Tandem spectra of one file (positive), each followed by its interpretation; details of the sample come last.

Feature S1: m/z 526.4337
m/z 85.1013, abundance 60, ion C6H13+
m/z 89.0602, abundance 266
m/z 113.1326, abundance 43, ion C8H17+
m/z 133.0864, abundance 312
m/z 177.1116, abundance 159
m/z 183.2103, abundance 56, ion C13H27+
m/z 221.1379, abundance 62
m/z 283.1789, abundance 40
m/z 315.2893, abundance 68
m/z 327.2002, abundance 189, ion C14H31O8+
m/z 328.2017, abundance 41
m/z 509.4059, abundance 935, ion C27H57O8+ (NH3 lost)
m/z 510.4088, abundance 295
m/z 511.4108, abundance 39
m/z 526.4327, abundance 1000, ion precursor
Annotation?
Ion C27H60NO8+, likely [M+NH4]+ of C27H56O8; structure open. Estimated probability 0.92. Retention time: 6.7 min.
Ranked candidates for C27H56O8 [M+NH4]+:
  0.23 CCCCCCCCCCCCCOCCOCCOCCOCCOCCOCCOCCO
  0.16 CC(C)CCCCCCCCCCOCCOCCOCCOCCOCCOCCOCCO
  0.61 not listed

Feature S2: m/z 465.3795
m/z 85.1013, abundance 138, ion C6H13+
m/z 89.0601, abundance 777
m/z 90.0646, abundance 105
m/z 99.1175, abundance 114, ion C7H15+
m/z 113.1326, abundance 105, ion C8H17+
m/z 127.1473, abundance 78, ion C9H19+
m/z 133.0862, abundance 866
m/z 134.0896, abundance 138
m/z 177.1130, abundance 455
m/z 183.2105, abundance 157, ion C13H27+
m/z 195.1233, abundance 75, ion C8H19O5+
m/z 221.1383, abundance 90
m/z 227.2370, abundance 73, ion C15H31O+
m/z 271.2623, abundance 81, ion C17H35O2+
m/z 283.1753, abundance 886, ion C12H27O7+
m/z 284.1797, abundance 119
m/z 315.2887, abundance 101, ion C19H39O3+
m/z 465.3789, abundance 1000, ion precursor
What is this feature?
Ion C25H53O7+, likely [M+H]+ of C25H52O7; structure open. Estimated probability 0.98. Retention time: 6.7 min.
Ranked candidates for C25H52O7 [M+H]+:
  0.34 CCCCCCCCCCCCCOCCOCCOCCOCCOCCOCCO
  0.13 CC(C)CCCCCCCCCCOCCOCCOCCOCCOCCOCCO
  0.53 not listed

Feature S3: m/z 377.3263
m/z 85.1008, abundance 160, ion C6H13+
m/z 89.0596, abundance 561
m/z 99.1161, abundance 44, ion C7H15+
m/z 107.0715, abundance 103
m/z 113.1317, abundance 77, ion C8H17+
m/z 127.1466, abundance 63
m/z 133.0857, abundance 491
m/z 151.0955, abundance 65, ion C6H15O4+
m/z 177.1112, abundance 121
m/z 183.2108, abundance 87, ion C13H27+
m/z 195.1227, abundance 1000, ion C8H19O5+
m/z 196.1252, abundance 53
m/z 377.3264, abundance 948, ion precursor
Annotation?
Ion C21H45O5+, likely [M+H]+ of C21H44O5; structure open. Estimated probability 0.98. Retention time: 6.7 min.
Ranked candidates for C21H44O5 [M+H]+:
  0.43 2-[2-[2-(2-tridecoxyethoxy)ethoxy]ethoxy]ethanol, CCCCCCCCCCCCCOCCOCCOCCOCCO
  0.05 2-[2-[2-[2-(11-methyldodecoxy)ethoxy]ethoxy]ethoxy]ethanol, CC(C)CCCCCCCCCCOCCOCCOCCOCCO
  0.52 not listed

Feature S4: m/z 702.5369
m/z 85.1006, abundance 41, ion C6H13+
m/z 87.0440, abundance 14, ion C4H7O2+
m/z 89.0594, abundance 186, ion C4H9O2+
m/z 99.1173, abundance 20, ion C7H15+
m/z 113.1300, abundance 17
m/z 117.0913, abundance 12, ion C6H13O2+
m/z 127.1481, abundance 34, ion C9H19+
m/z 133.0857, abundance 184, ion C6H13O3+
m/z 134.0895, abundance 18
m/z 177.1136, abundance 86, ion C11H15NO+•
m/z 183.2114, abundance 57, ion C13H27+
m/z 221.1404, abundance 23, ion C13H19NO2+•
m/z 271.2628, abundance 16, ion C17H35O2+
m/z 355.2835, abundance 14, ion C21H39O4+
m/z 685.5091, abundance 136, ion C35H73O12+ (NH3 lost)
m/z 686.5157, abundance 38
m/z 687.5347, abundance 15
m/z 702.5351, abundance 1000, ion precursor
Identity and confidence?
Ion formula C35H76NO12+; adduct and structure open. Class: Organooxygen compounds. Estimated probability 0.98. Retention time: 6.7 min.

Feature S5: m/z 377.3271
m/z 85.1008, abundance 191, ion C6H13+
m/z 89.0602, abundance 640
m/z 99.1155, abundance 70
m/z 113.1340, abundance 74
m/z 127.1522, abundance 46
m/z 133.0858, abundance 477
m/z 141.1650, abundance 54
m/z 177.1117, abundance 186
m/z 183.2125, abundance 91
m/z 195.1225, abundance 1000, ion C8H19O5+
m/z 196.1238, abundance 50
m/z 227.2384, abundance 45
m/z 377.3274, abundance 854, ion precursor
Identity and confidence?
Ion C21H45O5+, likely [M+H]+ of C21H44O5; structure open. Estimated probability 0.97. Retention time: 6.7 min.
Ranked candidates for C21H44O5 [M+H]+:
  0.43 2-[2-[2-(2-tridecoxyethoxy)ethoxy]ethoxy]ethanol, CCCCCCCCCCCCCOCCOCCOCCOCCO
  0.05 2-[2-[2-[2-(11-methyldodecoxy)ethoxy]ethoxy]ethoxy]ethanol, CC(C)CCCCCCCCCCOCCOCCOCCOCCO
  0.52 not listed

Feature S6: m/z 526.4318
m/z 85.1008, abundance 43, ion C6H13+
m/z 89.0598, abundance 260
m/z 133.0858, abundance 213
m/z 177.1129, abundance 121
m/z 271.2651, abundance 51
m/z 315.2895, abundance 39
m/z 327.2014, abundance 212, ion C14H31O8+
m/z 509.4044, abundance 934, ion C27H57O8+ (NH3 lost)
m/z 510.4090, abundance 253
m/z 511.4102, abundance 38
m/z 526.4319, abundance 1000
What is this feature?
Ion C27H60NO8+, likely [M+NH4]+ of C27H56O8; structure open. Estimated probability 0.92. Retention time: 6.8 min.
Ranked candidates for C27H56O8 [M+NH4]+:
  0.23 CCCCCCCCCCCCCOCCOCCOCCOCCOCCOCCOCCO
  0.16 CC(C)CCCCCCCCCCOCCOCCOCCOCCOCCOCCOCCO
  0.61 not listed

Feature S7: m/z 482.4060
m/z 85.1016, abundance 63, ion C6H13+
m/z 89.0596, abundance 281
m/z 133.0854, abundance 283
m/z 177.1125, abundance 105
m/z 271.2653, abundance 47
m/z 283.1761, abundance 279, ion C12H27O7+
m/z 465.3799, abundance 1000, ion C25H53O7+ (NH3 lost)
m/z 466.3839, abundance 213
m/z 482.4079, abundance 409, ion precursor
What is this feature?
Ion C25H56NO7+, likely [M+NH4]+ of C25H52O7; structure open. Estimated probability 0.90. Retention time: 6.8 min.
Ranked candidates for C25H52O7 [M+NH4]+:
  0.33 CCCCCCCCCCCCCOCCOCCOCCOCCOCCOCCO
  0.15 CC(C)CCCCCCCCCCOCCOCCOCCOCCOCCOCCO
  0.52 not listed

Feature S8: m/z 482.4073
m/z 89.0598, abundance 214
m/z 133.0862, abundance 209
m/z 177.1128, abundance 150
m/z 183.2094, abundance 60, ion C13H27+
m/z 221.1381, abundance 41
m/z 271.2633, abundance 59
m/z 283.1763, abundance 285, ion C12H27O7+
m/z 284.1784, abundance 44
m/z 465.3783, abundance 1000, ion C25H53O7+ (NH3 lost)
m/z 466.3818, abundance 268
m/z 467.3843, abundance 49
m/z 482.4055, abundance 419, ion precursor
Which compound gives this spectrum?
Ion C25H56NO7+, likely [M+NH4]+ of C25H52O7; structure open. Estimated probability 0.90. Retention time: 6.8 min.
Ranked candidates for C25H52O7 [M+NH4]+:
  0.33 CCCCCCCCCCCCCOCCOCCOCCOCCOCCOCCO
  0.15 CC(C)CCCCCCCCCCOCCOCCOCCOCCOCCOCCO
  0.52 not listed

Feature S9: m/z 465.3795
m/z 85.0999, abundance 153
m/z 89.0599, abundance 894
m/z 99.1175, abundance 51, ion C7H15+
m/z 113.1314, abundance 47, ion C8H17+
m/z 127.1484, abundance 90, ion C9H19+
m/z 133.0861, abundance 1000
m/z 177.1114, abundance 468
m/z 178.1171, abundance 69
m/z 183.2113, abundance 250, ion C13H27+
m/z 195.1211, abundance 58
m/z 221.1389, abundance 93
m/z 227.2383, abundance 44
m/z 271.2598, abundance 135
m/z 283.1763, abundance 872, ion C12H27O7+
m/z 284.1796, abundance 113
m/z 315.2886, abundance 86, ion C19H39O3+
m/z 463.2035, abundance 44
m/z 465.3801, abundance 993, ion precursor
Identity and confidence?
Ion C25H53O7+, likely [M+H]+ of C25H52O7; structure open. Estimated probability 0.99. Retention time: 6.8 min.
Ranked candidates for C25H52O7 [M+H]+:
  0.34 CCCCCCCCCCCCCOCCOCCOCCOCCOCCOCCO
  0.13 CC(C)CCCCCCCCCCOCCOCCOCCOCCOCCOCCO
  0.53 not listed

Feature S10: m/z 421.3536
m/z 85.1024, abundance 147
m/z 89.0600, abundance 717
m/z 99.1172, abundance 71, ion C7H15+
m/z 113.1325, abundance 80, ion C8H17+
m/z 127.1465, abundance 53
m/z 133.0859, abundance 756
m/z 151.0976, abundance 43
m/z 177.1098, abundance 326
m/z 183.2123, abundance 82
m/z 195.1193, abundance 98
m/z 221.1380, abundance 68
m/z 227.2398, abundance 76
m/z 239.1496, abundance 1000, ion C10H23O6+
m/z 240.1533, abundance 52
m/z 271.2644, abundance 167
m/z 315.2874, abundance 65
m/z 377.3276, abundance 50
m/z 421.3517, abundance 817, ion precursor
What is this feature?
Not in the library, but it fragments like Laureth-5 (CCCCCCCCCCCCOCCOCCOCCOCCOCCO) offset by +14.0157 = +CH2. 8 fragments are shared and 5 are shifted. Ion C23H49O6+, neutral C23H48O6. Probably one more CH2 (methylated form or homolog); the site is not known. The link is tentative. Retention time: 6.8 min.

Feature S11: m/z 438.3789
m/z 85.1014, abundance 53, ion C6H13+
m/z 89.0598, abundance 211
m/z 133.0857, abundance 184
m/z 177.1127, abundance 77
m/z 183.2116, abundance 41
m/z 239.1483, abundance 315, ion C10H23O6+
m/z 315.2912, abundance 46
m/z 421.3531, abundance 1000, ion C23H49O6+ (NH3 lost)
m/z 422.3564, abundance 247
m/z 438.3796, abundance 98, ion precursor
What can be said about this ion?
Ion C23H52NO6+, likely [M+NH4]+ of C23H48O6; structure open. Estimated probability 0.97. Retention time: 6.8 min.
Ranked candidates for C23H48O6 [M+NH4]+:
  0.37 2-[2-[2-[2-(2-tridecoxyethoxy)ethoxy]ethoxy]ethoxy]ethanol, CCCCCCCCCCCCCOCCOCCOCCOCCOCCO
  0.03 CCCCCCCCCCC(C)COCCOCCOCCOCCOCCO (in silico)
  0.60 not listed

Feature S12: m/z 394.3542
m/z 89.0603, abundance 219
m/z 133.0870, abundance 181
m/z 151.0968, abundance 49, ion C6H15O4+
m/z 177.1109, abundance 52
m/z 195.1225, abundance 456, ion C8H19O5+
m/z 377.3261, abundance 1000, ion C21H45O5+ (NH3 lost)
m/z 378.3358, abundance 191
Identity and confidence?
Ion C21H48NO5+, likely [M+NH4]+ of C21H44O5; structure open. Estimated probability 0.92. Retention time: 6.8 min.
Ranked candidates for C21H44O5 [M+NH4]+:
  0.26 2-[2-[2-(2-tridecoxyethoxy)ethoxy]ethoxy]ethanol, CCCCCCCCCCCCCOCCOCCOCCOCCO
  0.03 2-[2-[2-[2-(11-methyldodecoxy)ethoxy]ethoxy]ethoxy]ethanol, CC(C)CCCCCCCCCCOCCOCCOCCOCCO
  0.71 not listed

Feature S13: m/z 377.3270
m/z 85.1012, abundance 100, ion C6H13+
m/z 89.0599, abundance 531
m/z 99.1175, abundance 68, ion C7H15+
m/z 107.0687, abundance 77
m/z 133.0856, abundance 444
m/z 151.0948, abundance 73
m/z 177.1116, abundance 143
m/z 183.2103, abundance 92, ion C13H27+
m/z 195.1222, abundance 1000, ion C8H19O5+
m/z 196.1244, abundance 112
m/z 377.3257, abundance 801, ion precursor
Which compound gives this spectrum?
Ion formula C21H45O5+; adduct and structure open. Estimated probability 1.00. Retention time: 6.8 min.

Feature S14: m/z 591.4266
m/z 411.3633, abundance 1000, ion C29H47O+
m/z 412.3665, abundance 336
m/z 413.3679, abundance 50
m/z 429.3743, abundance 82, ion C29H49O2+
m/z 589.4299, abundance 150
m/z 591.4274, abundance 152, ion precursor
Best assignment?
Ion C35H59O7+, likely [M+H]+ of C35H58O7; structure open. Estimated probability 0.95. Retention time: 7.1 min.
Ranked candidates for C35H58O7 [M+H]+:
  0.47 CCC(CCC(C)C1CCC2C3C(=O)C=C4CC(OC5OC(CO)C(O)C(O)C5O)CCC4(C)C3CCC12C)C(C)C
  0.53 not listed

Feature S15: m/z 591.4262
m/z 411.3629, abundance 1000, ion C29H47O+
m/z 412.3658, abundance 327
m/z 413.3694, abundance 52
m/z 429.3730, abundance 81, ion C29H49O2+
m/z 591.4266, abundance 119, ion precursor
Best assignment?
Ion C35H59O7+, likely [M+H]+ of C35H58O7; structure open. Estimated probability 0.95. Retention time: 7.1 min.
Ranked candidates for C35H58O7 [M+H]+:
  0.47 CCC(CCC(C)C1CCC2C3C(=O)C=C4CC(OC5OC(CO)C(O)C(O)C5O)CCC4(C)C3CCC12C)C(C)C
  0.53 not listed

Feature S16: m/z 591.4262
m/z 411.3628, abundance 1000, ion C29H47O+
m/z 412.3663, abundance 331
m/z 413.3690, abundance 43
m/z 429.3731, abundance 76, ion C29H49O2+
m/z 591.4279, abundance 131, ion precursor
Best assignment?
Ion C35H59O7+, likely [M+H]+ of C35H58O7; structure open. Estimated probability 0.95. Retention time: 7.1 min.
Ranked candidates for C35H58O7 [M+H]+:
  0.47 CCC(CCC(C)C1CCC2C3C(=O)C=C4CC(OC5OC(CO)C(O)C(O)C5O)CCC4(C)C3CCC12C)C(C)C
  0.53 not listed

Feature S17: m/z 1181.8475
m/z 411.3629, abundance 1000, ion C29H47O+
m/z 412.3664, abundance 284
m/z 591.4269, abundance 500
m/z 592.4315, abundance 179
Best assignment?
Ion formula C70H117O14+; adduct and structure open. Estimated probability 0.92. Retention time: 7.1 min.

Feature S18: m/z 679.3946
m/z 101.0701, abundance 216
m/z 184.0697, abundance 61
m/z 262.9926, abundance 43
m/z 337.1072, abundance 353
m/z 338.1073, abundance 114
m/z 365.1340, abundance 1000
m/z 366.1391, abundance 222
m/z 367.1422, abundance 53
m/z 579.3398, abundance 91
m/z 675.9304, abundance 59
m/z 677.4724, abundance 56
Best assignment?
Unassigned. Retention time: 7.4 min.

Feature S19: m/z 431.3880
m/z 133.1021, abundance 84
m/z 147.1161, abundance 97, ion C11H15+
m/z 149.1343, abundance 85
m/z 164.1186, abundance 59
m/z 199.1691, abundance 51, ion C12H23O2+
m/z 201.1628, abundance 56, ion C15H21+
m/z 213.1621, abundance 48
m/z 275.1999, abundance 50, ion C18H27O2+
m/z 281.1427, abundance 72
m/z 321.2408, abundance 62
m/z 353.3266, abundance 57
m/z 395.3641, abundance 120
m/z 396.3738, abundance 60
m/z 400.8153, abundance 56
m/z 413.3786, abundance 1000, ion C29H49O+ (H2O lost)
m/z 414.3759, abundance 159
m/z 429.2374, abundance 70
m/z 431.3898, abundance 235, ion precursor
Annotation?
Ion formula C29H51O2+; adduct and structure open. Estimated probability 0.97. Retention time: 7.8 min.

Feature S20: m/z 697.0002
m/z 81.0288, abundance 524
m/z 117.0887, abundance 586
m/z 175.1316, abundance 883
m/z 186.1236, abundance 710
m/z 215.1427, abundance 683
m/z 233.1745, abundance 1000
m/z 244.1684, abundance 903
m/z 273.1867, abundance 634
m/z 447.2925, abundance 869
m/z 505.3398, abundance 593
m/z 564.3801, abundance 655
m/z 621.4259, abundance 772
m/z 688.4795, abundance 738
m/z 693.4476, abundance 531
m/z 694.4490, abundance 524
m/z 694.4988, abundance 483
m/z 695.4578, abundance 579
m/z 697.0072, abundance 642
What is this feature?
No confident match or formula. Retention time: 8.0 min.

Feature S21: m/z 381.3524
m/z 81.0707, abundance 72, ion C6H9+
m/z 95.0852, abundance 31, ion C7H11+
m/z 105.0691, abundance 30, ion C8H9+
m/z 107.0850, abundance 38, ion C8H11+
m/z 131.0855, abundance 45, ion C10H11+
m/z 133.1006, abundance 96, ion C10H13+
m/z 135.1161, abundance 30, ion C10H15+
m/z 145.1010, abundance 166, ion C11H13+
m/z 147.1165, abundance 105, ion C11H15+
m/z 157.1015, abundance 47, ion C12H13+
m/z 159.1159, abundance 118, ion C12H15+
m/z 161.1314, abundance 53, ion C12H17+
m/z 199.1486, abundance 49, ion C15H19+
m/z 233.2275, abundance 40
m/z 241.1969, abundance 57
m/z 261.2597, abundance 61
m/z 273.2584, abundance 32, ion C20H33+
m/z 381.3528, abundance 1000, ion precursor
Annotation?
Ion formula C28H45+; adduct and structure open. Estimated probability 0.97. Retention time: 8.1 min.

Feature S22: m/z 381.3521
m/z 81.0694, abundance 85, ion C6H9+
m/z 83.0854, abundance 22, ion C6H11+
m/z 95.0858, abundance 36, ion C7H11+
m/z 97.1007, abundance 21, ion C7H13+
m/z 109.1014, abundance 24, ion C8H13+
m/z 119.0855, abundance 24, ion C9H11+
m/z 131.0866, abundance 48
m/z 133.1014, abundance 62, ion C10H13+
m/z 145.1013, abundance 131, ion C11H13+
m/z 147.1170, abundance 62, ion C11H15+
m/z 157.1016, abundance 28, ion C12H13+
m/z 159.1174, abundance 131, ion C12H15+
m/z 161.1335, abundance 23
m/z 173.1318, abundance 39, ion C13H17+
m/z 199.1502, abundance 22
m/z 255.2113, abundance 34, ion C19H27+
m/z 261.2589, abundance 24
m/z 381.3519, abundance 1000, ion precursor
Which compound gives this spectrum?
Ion formula C28H45+; adduct and structure open. Estimated probability 0.97. Retention time: 8.1 min.

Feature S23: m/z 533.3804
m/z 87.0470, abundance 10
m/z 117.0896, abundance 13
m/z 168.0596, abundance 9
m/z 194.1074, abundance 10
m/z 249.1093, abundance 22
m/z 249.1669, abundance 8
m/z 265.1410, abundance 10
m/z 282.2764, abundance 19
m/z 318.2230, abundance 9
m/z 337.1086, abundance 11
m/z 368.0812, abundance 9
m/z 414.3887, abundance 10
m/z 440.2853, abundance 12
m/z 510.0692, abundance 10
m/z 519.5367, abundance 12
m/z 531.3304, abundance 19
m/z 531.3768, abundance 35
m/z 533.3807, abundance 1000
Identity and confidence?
Not annotated. Retention time: 8.5 min.

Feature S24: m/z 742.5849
m/z 81.0289, abundance 91
m/z 99.0798, abundance 93, ion C6H11O+
m/z 117.0908, abundance 182, ion C6H13O2+
m/z 166.1260, abundance 83
m/z 175.1339, abundance 77
m/z 233.1756, abundance 110, ion C12H25O4+
m/z 250.2588, abundance 114
m/z 262.2532, abundance 1000, ion C18H32N+
m/z 263.2576, abundance 204
m/z 280.2635, abundance 121, ion C18H34NO+
m/z 532.5076, abundance 69, ion C35H66NO2+
m/z 544.5079, abundance 247, ion C36H66NO2+
m/z 545.5175, abundance 142, ion C36H67NO2+•
m/z 562.5157, abundance 393, ion C36H68NO3+
m/z 563.5198, abundance 144
m/z 724.5726, abundance 564, ion C42H78NO8+ (H2O lost)
m/z 725.5727, abundance 275
m/z 739.5231, abundance 83
What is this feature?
Ion C42H80NO9+, likely [M+H]+ of C42H79NO9; structure open. Estimated probability 0.96. Retention time: 9.1 min.

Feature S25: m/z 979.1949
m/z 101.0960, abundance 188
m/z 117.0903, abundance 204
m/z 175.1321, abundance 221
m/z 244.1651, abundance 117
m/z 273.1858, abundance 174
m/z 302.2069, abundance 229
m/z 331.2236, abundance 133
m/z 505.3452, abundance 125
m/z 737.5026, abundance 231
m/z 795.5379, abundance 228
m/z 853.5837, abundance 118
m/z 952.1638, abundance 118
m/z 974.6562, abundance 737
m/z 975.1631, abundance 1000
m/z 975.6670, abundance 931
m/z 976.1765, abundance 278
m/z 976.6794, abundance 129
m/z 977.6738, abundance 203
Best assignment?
Not annotated. Retention time: 9.9 min.

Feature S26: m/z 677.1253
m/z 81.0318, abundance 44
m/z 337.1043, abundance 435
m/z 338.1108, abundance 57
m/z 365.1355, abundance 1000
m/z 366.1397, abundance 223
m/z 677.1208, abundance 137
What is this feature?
No annotation. Retention time: 10.2 min.

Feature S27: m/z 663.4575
m/z 251.0492, abundance 142
m/z 307.1115, abundance 61
m/z 327.0820, abundance 341
m/z 328.0844, abundance 77
m/z 383.1429, abundance 330
m/z 384.1449, abundance 87
m/z 439.2076, abundance 456
m/z 440.2160, abundance 127
m/z 495.2704, abundance 1000
m/z 496.2739, abundance 334
m/z 497.2741, abundance 84
m/z 551.3299, abundance 754, ion C34H48O4P+
m/z 552.3389, abundance 165
m/z 607.3970, abundance 458
m/z 608.3937, abundance 151
m/z 609.3960, abundance 92
m/z 663.4594, abundance 982, ion precursor
Best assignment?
[M+H]+ of Tris(2,4-di-tert-butylphenyl)phosphate (C42H63O4P); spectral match. CC(C)(C)c1ccc(OP(=O)(Oc2ccc(C(C)(C)C)cc2C(C)(C)C)Oc2ccc(C(C)(C)C)cc2C(C)(C)C)c(C(C)(C)C)c1. Retention time: 10.3 min.

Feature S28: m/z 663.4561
m/z 251.0480, abundance 116
m/z 252.0492, abundance 39
m/z 327.0797, abundance 284
m/z 328.0827, abundance 46
m/z 383.1430, abundance 400
m/z 384.1440, abundance 93
m/z 439.2044, abundance 449, ion C26H32O4P+
m/z 440.2082, abundance 137
m/z 495.2679, abundance 831, ion C30H40O4P+
m/z 496.2717, abundance 332
m/z 497.2738, abundance 42
m/z 551.3320, abundance 588
m/z 552.3318, abundance 187
m/z 607.3959, abundance 304
m/z 608.3955, abundance 141, ion C38H57O4P+•
m/z 609.4014, abundance 52
m/z 661.4474, abundance 39
m/z 663.4561, abundance 1000, ion precursor
Annotation?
[M+H]+, C42H63O4P, CC(C)(C)c1ccc(OP(=O)(Oc2ccc(C(C)(C)C)cc2C(C)(C)C)Oc2ccc(C(C)(C)C)cc2C(C)(C)C)c(C(C)(C)C)c1, Tris(2,4-di-tert-butylphenyl)phosphate [level 2]. Retention time: 10.3 min.

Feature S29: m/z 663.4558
m/z 87.0439, abundance 59
m/z 251.0458, abundance 107
m/z 307.1043, abundance 38
m/z 327.0780, abundance 286, ion C18H16O4P+
m/z 328.0856, abundance 60
m/z 383.1421, abundance 416, ion C22H24O4P+
m/z 384.1413, abundance 106
m/z 439.2037, abundance 431, ion C26H32O4P+
m/z 440.2089, abundance 107
m/z 495.2667, abundance 822, ion C30H40O4P+
m/z 496.2718, abundance 270
m/z 497.2827, abundance 60
m/z 551.3301, abundance 570, ion C34H48O4P+
m/z 552.3337, abundance 279
m/z 607.3942, abundance 408
m/z 608.3963, abundance 144
m/z 609.4042, abundance 42
m/z 663.4556, abundance 1000, ion precursor
Best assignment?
Tris(2,4-di-tert-butylphenyl)phosphate, C42H63O4P, [M+H]+, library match (level 2). SMILES O(c1ccc(C(C)(C)C)cc1C(C)(C)C)P(=O)(Oc1ccc(C(C)(C)C)cc1C(C)(C)C)Oc1ccc(C(C)(C)C)cc1C(C)(C)C. Retention time: 10.3 min.

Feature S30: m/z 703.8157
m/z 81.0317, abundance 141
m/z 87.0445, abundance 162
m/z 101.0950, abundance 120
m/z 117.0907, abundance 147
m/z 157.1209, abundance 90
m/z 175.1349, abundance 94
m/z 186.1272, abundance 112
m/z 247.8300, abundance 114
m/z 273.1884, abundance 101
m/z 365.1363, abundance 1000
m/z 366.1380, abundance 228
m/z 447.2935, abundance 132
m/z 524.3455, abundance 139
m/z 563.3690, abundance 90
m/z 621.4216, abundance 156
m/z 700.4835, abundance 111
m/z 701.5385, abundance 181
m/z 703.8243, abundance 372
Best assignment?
Unknown. Retention time: 10.4 min.

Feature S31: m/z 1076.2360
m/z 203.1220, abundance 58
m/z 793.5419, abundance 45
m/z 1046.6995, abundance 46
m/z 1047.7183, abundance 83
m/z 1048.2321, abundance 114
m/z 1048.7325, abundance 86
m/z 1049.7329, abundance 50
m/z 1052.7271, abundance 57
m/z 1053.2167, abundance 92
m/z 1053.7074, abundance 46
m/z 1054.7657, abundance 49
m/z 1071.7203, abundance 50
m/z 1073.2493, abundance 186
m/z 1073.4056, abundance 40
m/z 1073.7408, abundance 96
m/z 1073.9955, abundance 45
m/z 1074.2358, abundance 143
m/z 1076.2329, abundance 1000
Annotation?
Unknown. Retention time: 10.7 min.

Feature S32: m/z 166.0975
m/z 84.0444, abundance 38, ion C4H6NO+ (C4H6N2 lost)
m/z 105.0460, abundance 35
m/z 124.0872, abundance 740, ion C6H10N3+ (C2H2O lost)
m/z 125.0690, abundance 74
m/z 148.0839, abundance 36
m/z 166.0970, abundance 1000, ion precursor
Annotation?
Ion C8H12N3O+, likely [M+H]+ of C8H11N3O; structure open. Estimated probability 0.99. Retention time: 11.0 min.
Ranked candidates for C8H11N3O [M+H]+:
  0.05 N-(4,6-dimethylpyrimidin-2-yl)acetamide, CC(=O)Nc1nc(C)cc(C)n1
  0.05 N-(2,5-dimethylpyrimidin-4-yl)acetamide, CC(=O)Nc1nc(C)ncc1C (in silico)
  0.90 not listed

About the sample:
Source: Homo sapiens
Instrument: maXis
Preparation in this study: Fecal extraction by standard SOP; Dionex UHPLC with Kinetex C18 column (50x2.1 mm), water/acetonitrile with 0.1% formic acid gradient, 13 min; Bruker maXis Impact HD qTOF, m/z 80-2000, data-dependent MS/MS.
Material: feces
Title: Danone fermentation study
Keywords: fecal, fermentation, fermented foods
